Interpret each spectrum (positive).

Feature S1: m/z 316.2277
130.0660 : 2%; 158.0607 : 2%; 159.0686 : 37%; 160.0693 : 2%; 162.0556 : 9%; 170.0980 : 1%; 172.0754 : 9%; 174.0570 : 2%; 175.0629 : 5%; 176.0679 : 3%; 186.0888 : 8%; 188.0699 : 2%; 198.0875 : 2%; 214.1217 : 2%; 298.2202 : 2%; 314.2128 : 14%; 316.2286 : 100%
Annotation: Likely formula C20H29NO2 ([M+H]+, ion C20H30NO2+). Class: Quinolines and derivatives. tR 321 s.
Peaks: 316.2286 C20H30NO2+ (precursor); 214.1217 C14H16NO+; 188.0699 C11H10NO2+; 172.0754 C11H10NO+; 170.0980 C12H12N+; 162.0556 C9H8NO2+; 158.0607 C10H8NO+; 130.0660 C9H8N+
Chance of each structure for C20H29NO2 [M+H]+: CCCCCCCCCCCc1cc(O)c2ccccc2[n+]1[O-] (in silico), p=0.13; other, p=0.87

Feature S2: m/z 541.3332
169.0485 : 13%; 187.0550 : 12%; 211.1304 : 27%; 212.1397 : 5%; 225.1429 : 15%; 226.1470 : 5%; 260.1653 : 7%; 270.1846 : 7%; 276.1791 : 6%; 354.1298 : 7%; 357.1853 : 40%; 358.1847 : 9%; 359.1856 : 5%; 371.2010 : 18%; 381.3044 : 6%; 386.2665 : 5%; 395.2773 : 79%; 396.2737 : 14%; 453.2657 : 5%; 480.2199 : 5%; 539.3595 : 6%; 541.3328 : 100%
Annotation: Likely formula C27H50O9 ([M+Na]+, ion C27H50NaO9+). Class: Fatty Acyls. tR 332 s.
Peaks: 541.3328 C27H50NaO9+ (precursor); 395.2773 C21H40NaO5+; 381.3044 C23H41O4+; 371.2010 C17H32NaO7+; 357.1853 C16H30NaO7+
Chance of each structure for C27H50O9 [M+Na]+: CCCCCCCCC(CC(=O)OC(CCCCCCC)CC(=O)O)OC1OC(C)C(O)C(O)C1O, p=0.07; CCCCCCCCC(CC(=O)O)OC(=O)CC(CCCCCCC)OC1OC(C)C(O)C(O)C1O (in silico), p=0.06; other, p=0.87

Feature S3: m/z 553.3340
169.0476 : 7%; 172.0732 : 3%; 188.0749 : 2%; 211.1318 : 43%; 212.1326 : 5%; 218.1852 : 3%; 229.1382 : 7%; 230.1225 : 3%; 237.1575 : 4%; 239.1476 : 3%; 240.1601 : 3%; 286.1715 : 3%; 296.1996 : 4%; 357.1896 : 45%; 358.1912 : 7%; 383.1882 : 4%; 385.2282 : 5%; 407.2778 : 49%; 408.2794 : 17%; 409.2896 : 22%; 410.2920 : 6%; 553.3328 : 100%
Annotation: Likely formula C28H50O9 ([M+Na]+, ion C28H50NaO9+). Class: Fatty Acyls. tR 334 s.
Peaks: 553.3328 C28H50NaO9+ (precursor); 409.2896 C22H42NaO5+; 407.2778 C22H40NaO5+; 239.1476 C10H23O6+
Chance of each structure for C28H50O9 [M+Na]+: CCCCCCC=CCC(CC(=O)OC(CCCCCCC)CC(=O)O)OC1OC(C)C(O)C(O)C1O, p=0.19; CCCCCCCC=CC(CC(=O)O)OC(=O)CC(CCCCCCC)OC1OC(C)C(O)C(O)C1O (in silico), p=0.10; other, p=0.71

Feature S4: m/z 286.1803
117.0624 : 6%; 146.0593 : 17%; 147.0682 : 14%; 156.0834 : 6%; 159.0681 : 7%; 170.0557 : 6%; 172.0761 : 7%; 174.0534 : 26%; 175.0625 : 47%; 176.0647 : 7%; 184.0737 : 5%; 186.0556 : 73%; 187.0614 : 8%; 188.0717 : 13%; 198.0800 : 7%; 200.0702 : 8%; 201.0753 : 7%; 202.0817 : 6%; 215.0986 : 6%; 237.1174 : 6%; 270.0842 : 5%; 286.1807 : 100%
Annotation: Likely formula C18H23NO2 ([M+H]+, ion C18H24NO2+). Class: Quinolines and derivatives. tR 357 s.
Peaks: 286.1807 C18H24NO2+ (precursor); 200.0702 C12H10NO2+ (loss of C6H14); 188.0717 C11H10NO2+ (loss of C7H14); 186.0556 C11H8NO2+; 184.0737 C12H10NO+; 174.0534 C10H8NO2+; 172.0761 C11H10NO+; 146.0593 C9H8NO+
Chance of each structure for C18H23NO2 [M+H]+: 1-hydroxy-2-(non-1-en-1-yl)quinolin-4-one, CCCCCCCC=Cc1cc(=O)c2ccccc2n1O, p=0.30; CCCCCCCC=Cc1[nH]c2ccccc2c(=O)c1O (in silico), p=0.12; other, p=0.58

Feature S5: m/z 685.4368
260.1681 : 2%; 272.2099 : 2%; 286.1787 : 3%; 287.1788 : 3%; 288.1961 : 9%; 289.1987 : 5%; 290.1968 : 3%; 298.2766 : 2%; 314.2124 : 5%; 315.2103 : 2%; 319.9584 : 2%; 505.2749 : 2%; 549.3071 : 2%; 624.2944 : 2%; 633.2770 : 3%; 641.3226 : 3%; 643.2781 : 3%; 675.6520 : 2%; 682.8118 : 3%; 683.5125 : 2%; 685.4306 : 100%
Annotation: Tris(2,4-di-tert-butylphenyl)phosphate, CC(C)(C)c1ccc(OP(=O)(Oc2ccc(C(C)(C)C)cc2C(C)(C)C)Oc2ccc(C(C)(C)C)cc2C(C)(C)C)c(C(C)(C)C)c1; C42H63O4P, [M+Na]+. No standard was run. Another ion of the same compound would help confirm this. tR 435 s.

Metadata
Organism: Pseudomonas aeruginosa
Instrument: microTOF LC
Sample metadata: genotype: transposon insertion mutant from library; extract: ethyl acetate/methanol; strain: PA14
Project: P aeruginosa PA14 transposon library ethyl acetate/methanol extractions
Keywords: proteomics
